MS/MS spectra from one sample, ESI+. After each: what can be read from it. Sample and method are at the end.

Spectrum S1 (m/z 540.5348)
81.0714 1
88.0765 1 C4H10NO+
95.0860 1
102.0918 1 C5H12NO+
256.2635 21 C16H34NO+
274.2710 1
283.2657 3 C18H35O2+
284.2943 4 C18H38NO+
311.2938 26 C20H39O2+
523.3784 1
540.5343 100 C34H70NO3+ precursor
The ion is C34H70NO3+. Confidence 0.99. Observed at 9.2 min.

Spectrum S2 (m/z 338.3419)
43.0575 19
55.0566 36
57.0722 36
67.0559 29
69.0713 94 C5H9+
71.0868 35 C5H11+
79.0550 29 C6H7+
81.0705 64 C6H9+
83.0862 99 C6H11+
86.0604 19 C4H8NO+
93.0703 50 C7H9+
95.0857 67 C7H11+
97.1012 74 C7H13+
100.0752 29 C5H10NO+
107.0855 37 C8H11+
109.1012 41 C8H13+
111.0805 28 C7H11O+
111.1160 26 C8H15+
114.0912 30 C6H12NO+
121.1007 48 C9H13+
123.1162 19 C9H15+
125.0957 22 C8H13O+
135.1164 45 C10H15+
149.1316 34 C11H17+
163.1476 20 C12H19+
303.3039 65 C22H39+
321.3142 67 C22H41O+
338.3401 100 C22H44NO+ precursor
The ion is C22H44NO+. Confidence 1.00. Observed at 9.8 min.

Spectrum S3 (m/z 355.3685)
55.0559 7
57.0729 5
69.0709 15 C5H9+
71.0862 7 C5H11+
79.0549 5 C6H7+
81.0708 10 C6H9+
83.0865 22 C6H11+
85.1020 5 C6H13+
93.0696 6 C7H9+
95.0859 11 C7H11+
97.0661 7 C6H9O+
97.1019 19 C7H13+
107.0854 11 C8H11+
109.1016 6 C8H13+
111.0798 5 C7H11O+
111.1168 7 C8H15+
114.0899 7
121.1012 10 C9H13+
125.0966 6 C8H13O+
125.1304 5
128.1070 5 C7H14NO+
135.1169 7 C10H15+
149.1309 8
163.1465 10
170.1529 5 C10H20NO+
303.3082 24
321.3167 22
338.3401 100 C22H44NO+
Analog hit: FA 22:1 amide | [M+H]+ | delta +17.0265 | +H3N. Ion formula C22H47N2O+. Likely change: ammonia added, most simply the ammonium adduct of the same compound. The formula is firmer than the structure. Observed at 9.8 min.

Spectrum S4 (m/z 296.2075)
45.0372 36
55.0556 4 C4H7+
57.0730 9
73.0294 100 C3H5O2+
89.0600 61 C4H9O2+
101.0955 27 C6H13O+
102.1258 4
107.0694 2
133.0869 27 C6H13O3+
145.1246 24
149.0249 17
169.1163 5
177.1171 16
195.1242 36 C8H19O5+
251.1792 25
251.1893 9
279.1557 7
279.1816 17 C13H27O6+
C13H30NO6+; most likely C13H26O6 as [M+NH4]+. No structure assigned. Confidence 0.91. Observed at 9.9 min.
Structure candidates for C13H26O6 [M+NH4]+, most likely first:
- 0.22 CCCCOCCOCCOCCOCCOC=O (in silico)
- 0.78 other

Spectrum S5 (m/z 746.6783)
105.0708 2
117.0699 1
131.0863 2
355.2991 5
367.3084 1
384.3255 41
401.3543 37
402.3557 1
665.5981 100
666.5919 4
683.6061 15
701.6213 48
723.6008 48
Unassigned. Observed at 9.2 min.

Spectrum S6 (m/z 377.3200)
69.0713 56 C5H9+
81.0702 19 C6H9+
83.0857 14 C6H11+
93.0675 6
107.0876 5
109.1023 13 C8H13+
121.1007 7 C9H13+
145.1026 6 C11H13+
157.0988 6
171.1173 10 C13H15+
181.1016 11 C14H13+
183.1208 16
195.1137 10
197.1355 10
199.1476 10 C15H19+
209.1357 7
211.1506 7
225.1656 8 C17H21+
237.1535 7
237.1698 11
251.1787 29 C19H23+
252.1858 23
253.1956 16 C19H25+
265.1920 6
293.2271 34 C22H29+
297.2662 8
307.2379 7
377.3188 100 C28H41+ precursor
The ion is C28H41+. Confidence 1.00. Observed at 10.2 min.

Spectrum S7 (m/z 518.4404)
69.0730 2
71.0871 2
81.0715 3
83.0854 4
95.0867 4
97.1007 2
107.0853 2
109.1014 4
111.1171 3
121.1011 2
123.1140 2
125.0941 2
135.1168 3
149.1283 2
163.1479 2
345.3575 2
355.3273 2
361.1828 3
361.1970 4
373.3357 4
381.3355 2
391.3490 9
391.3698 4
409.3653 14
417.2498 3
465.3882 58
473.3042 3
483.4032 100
No annotation. Observed at 9.5 min.

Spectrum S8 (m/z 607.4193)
89.0385 1
117.0339 2
145.0288 16 C9H5O2+
177.0543 100 C10H9O3+
251.0919 2
334.2288 1
554.4355 1
572.4319 5
572.4623 1
589.4058 38
589.4590 1
590.4409 2
607.4185 1 C35H59O8+ precursor
C35H59O8+; most likely C35H58O8 as [M+H]+. No structure assigned. Class: Cinnamic acids and derivatives. Confidence 1.00. Observed at 9.2 min.
Structure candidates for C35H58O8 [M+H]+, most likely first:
- 0.13 COc1cc(C=CC(=O)OCC(O)COC(=O)CCCCCCCCCCCCCCCCCCCCCO)ccc1O (in silico)
- 0.09 COc1cc(C=CC(=O)OCCCCCCCCCCCCCCCCCCCCCC(=O)OCC(O)CO)ccc1O (in silico)
- 0.78 other

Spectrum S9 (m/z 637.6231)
100.1125 8 C6H14N+
117.1380 2
338.3431 7 C22H44NO+
355.3664 25 C22H47N2O+
364.3558 6 C24H46NO+
381.3839 26 C24H49N2O+
619.6096 100 C40H79N2O2+
637.6216 33 C40H81N2O3+ precursor
The ion is C40H81N2O3+. Confidence 1.00. Observed at 10.1 min.

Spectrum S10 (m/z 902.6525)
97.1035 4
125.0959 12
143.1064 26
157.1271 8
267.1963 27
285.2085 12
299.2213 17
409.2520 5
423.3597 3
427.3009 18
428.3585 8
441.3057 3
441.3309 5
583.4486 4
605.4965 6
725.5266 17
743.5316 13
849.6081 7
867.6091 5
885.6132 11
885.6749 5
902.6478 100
No annotation. Observed at 9.7 min.

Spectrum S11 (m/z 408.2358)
45.0383 4
71.0863 5 C5H11+
73.0273 5 C3H5O2+
77.0418 6
80.0535 3
91.0548 15 C7H7+
93.0677 9
95.0872 7
105.0676 18
107.0500 65 C7H7O+
117.0696 15 C9H9+
121.0651 6 C8H9O+
133.0660 100 C9H9O+
135.0823 4
145.0699 9
147.0818 24 C10H11O+
149.0284 27
163.0741 10
165.0926 9 C10H13O2+
167.0359 10
181.0858 90 C10H13O3+
195.0414 5
223.1370 38
The ion is C22H34NO6+. Confidence 0.99. Observed at 9.9 min.

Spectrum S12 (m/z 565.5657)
57.0714 1
69.0765 3
83.0868 5 C6H11+
95.0862 2
97.1017 6 C7H13+
107.0881 2
114.0896 2
121.1000 5
125.1307 2
128.1084 2
135.1169 4 C10H15+
139.1140 1
151.1444 3
163.1528 2
165.1655 4
174.1291 1
179.1846 3
184.1801 3
191.1780 3
203.1452 2
247.2351 5
256.2621 65 C16H34NO+
265.2472 4
275.2819 8
282.2801 37 C18H36NO+
284.2940 100 C18H38NO+
293.2881 8
310.3126 31 C20H40NO+
The ion is C36H73N2O2+. Confidence 0.97. Observed at 9.4 min.
Structure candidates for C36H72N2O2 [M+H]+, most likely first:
- 0.15 CCCCCCCCCCCCCCCCCC(=O)NC(C)NC(=O)CCCCCCCCCCCCCCC (in silico)
- 0.85 other

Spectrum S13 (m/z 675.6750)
81.0717 1
83.0868 2
95.0871 2
97.1019 3
109.1007 2
111.1171 2
114.0930 1
121.1020 2
123.1181 1
125.1319 1
128.1080 1
135.1177 2
149.1318 2
163.1484 1
177.1623 1
212.2015 1
226.2162 1
282.2797 1
303.3064 11 C22H39+
321.3156 21 C22H41O+
338.3413 100 C22H44NO+
640.5834 1
675.6699 3 C44H87N2O2+ precursor
The ion is C44H87N2O2+. Confidence 0.98. Observed at 9.8 min.

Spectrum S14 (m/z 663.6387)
100.1128 5 C6H14N+
117.1385 1
363.3783 1
364.3569 11 C24H46NO+
381.3846 42 C24H49N2O+
643.5902 2
645.6264 100 C42H81N2O2+
646.6276 2
663.6387 45 C42H83N2O3+ precursor
Tentative composition C42H83N2O3+. Confidence 0.76. Observed at 10.2 min.

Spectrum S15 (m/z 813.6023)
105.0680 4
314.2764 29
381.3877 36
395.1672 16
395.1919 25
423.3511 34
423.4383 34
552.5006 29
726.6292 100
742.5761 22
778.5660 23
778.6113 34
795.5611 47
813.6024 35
No confident match or formula. Observed at 9.9 min.

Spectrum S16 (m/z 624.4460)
117.0335 3
145.0282 19 C9H5O2+
149.0616 1
177.0538 100 C10H9O3+
178.0512 1
251.0878 1
282.2781 2
413.3628 1
589.4088 67 C35H57O7+
606.4962 5
607.4197 3
C35H62NO8+; most likely C35H58O8 as [M+NH4]+. No structure assigned. Class: Cinnamic acids and derivatives. Confidence 0.99. Observed at 9.2 min.
Structure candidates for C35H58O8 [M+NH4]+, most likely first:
- 0.11 COc1cc(C=CC(=O)OCC(O)COC(=O)CCCCCCCCCCCCCCCCCCCCCO)ccc1O (in silico)
- 0.05 COc1cc(C=CC(=O)OCCCCCCCCCCCCCCCCCCCCCC(=O)OCC(O)CO)ccc1O (in silico)
- 0.84 other

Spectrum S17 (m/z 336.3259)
55.0574 28
67.0566 30
69.0720 39
79.0569 20
81.0714 64
83.0868 56 C6H11+
91.0558 14
93.0731 23
95.0864 73 C7H11+
97.0653 14 C6H9O+
97.1003 17 C7H13+
105.0734 20
107.0883 38
109.0677 18
109.1009 35 C8H13+
111.0816 17 C7H11O+
111.1154 14
121.1015 24 C9H13+
123.1190 21
133.1004 18 C10H13+
137.1318 17 C10H17+
147.1162 21 C11H15+
149.1339 19 C11H17+
161.1393 15
175.1483 15 C13H19+
301.2873 50 C22H37+
319.3014 100 C22H39O+
336.3253 36 C22H42NO+ precursor
The ion is C22H42NO+. Confidence 0.99. Observed at 9.4 min.

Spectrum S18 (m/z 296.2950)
41.0405 22
43.0574 29
55.0552 41 C4H7+
57.0715 36
67.0552 24 C5H7+
69.0704 88 C5H9+
71.0868 21 C5H11+
73.0277 17
79.0543 25 C6H7+
81.0699 36 C6H9+
83.0848 61 C6H11+
93.0691 52 C7H9+
95.0848 51 C7H11+
97.0643 29 C6H9O+
97.1003 48 C7H13+
100.0746 17 C5H10NO+
107.0844 20 C8H11+
109.1007 37 C8H13+
111.0783 20
111.1147 26
114.0879 19
121.0996 40
135.1154 43
149.1314 32
163.1443 17
261.2553 40
279.2654 44
296.2934 100 C19H38NO+ precursor
The ion is C19H38NO+. Confidence 1.00. Observed at 9.2 min.

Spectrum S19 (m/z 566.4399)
67.0573 1
69.0346 6 C4H5O+
69.0716 2
69.0751 1
95.0848 1
123.1180 1
137.1353 3
145.0650 7 C10H9O+
153.1272 24 C10H17O+
163.0775 8
163.1482 3
189.0897 3
189.1677 4
231.2120 3
295.2251 6 C18H31O3+
311.2989 4
369.3533 8 C27H45+
379.2834 100 C23H39O4+
379.3180 4
383.3075 3
395.1881 4
531.4879 5
549.5124 6
triacylglycerol; TG 30:3; C33H56O6; [M+NH4]+. Observed at 10.1 min.

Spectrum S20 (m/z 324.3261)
41.0423 9
46.0644 7 C2H8N+
55.0555 14 C4H7+
57.0717 18
67.0552 12 C5H7+
69.0711 35 C5H9+
71.0866 14 C5H11+
79.0561 17
81.0694 21 C6H9+
83.0860 24 C6H11+
93.0699 14 C7H9+
95.0861 19 C7H11+
97.0641 9 C6H9O+
97.0993 17
100.0762 12 C5H10NO+
100.1131 8 C6H14N+
107.0829 10
109.1027 11
111.1150 19
114.0890 17
121.0988 10
128.1091 11
135.1138 23
139.1087 11
149.1318 10 C11H17+
289.2824 20
307.2994 17 C21H39O+
324.3269 100 C21H42NO+ precursor
The ion is C21H42NO+. Confidence 0.99. Observed at 9.6 min.

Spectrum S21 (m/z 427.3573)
67.0544 4 C5H7+
69.0718 12
71.0871 5
81.0721 7
83.0878 12
93.0707 4 C7H9+
95.0860 8 C7H11+
107.0856 4 C8H11+
109.1001 4 C8H13+
119.0859 3 C9H11+
121.0656 11 C8H9O+
123.1176 4 C9H15+
135.1152 4
147.0832 9
159.1168 3 C12H15+
161.1338 3 C12H17+
171.0913 4
175.1115 21 C12H15O+
211.1491 4 C16H19+
229.1922 4
247.1549 4
251.1836 4
253.1990 7
365.2873 3 C26H37O+
392.3509 4
409.3446 42 C29H45O+
409.3625 21
427.3563 100 C29H47O2+ precursor
The ion is C29H47O2+. Confidence 0.99. Observed at 9.5 min.
Structure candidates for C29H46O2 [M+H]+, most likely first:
- 0.31 CC(C)=CCCC(C)C1CCC2C3=C(CCC21C)C1(C)CCC(O)C(C)(C=O)C1CC3
- 0.07 zymosterol intermediate 1c, CC(=O)C1C(O)CCC2(C)C3=C(CCC12)C1CCC(C(C)CCC=C(C)C)C1(C)CC3
- 0.62 other

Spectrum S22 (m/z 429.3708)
57.0718 5
81.0701 5 C6H9+
83.0872 4
135.0836 6
139.0767 6 C8H11O2+
149.0932 5
157.1042 5
159.1170 7 C12H15+
163.1124 20 C11H15O+
165.0904 63 C10H13O2+
171.1160 4 C13H15+
173.1340 4 C13H17+
175.1082 6
177.0907 5 C11H13O2+
187.1106 4 C13H15O+
187.1460 6
191.1054 4 C12H15O2+
203.1408 9
205.1194 8
219.1366 5 C14H19O2+
229.1539 5
253.1910 5
257.1910 3 C18H25O+
357.3262 8
373.3145 7
401.3416 5 C27H45O2+
411.3599 18 C29H47O+
429.3699 100 C29H49O2+ precursor
The ion is C29H49O2+. Confidence 0.92. Observed at 10.1 min.

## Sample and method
Source given for the study: unidentified soil organisms
Acquired on: TripleTOF 5600
Method: positive mode, TripleTOF 5600
Material: soil
Title: Nitrogen deposition soil samples
Accession: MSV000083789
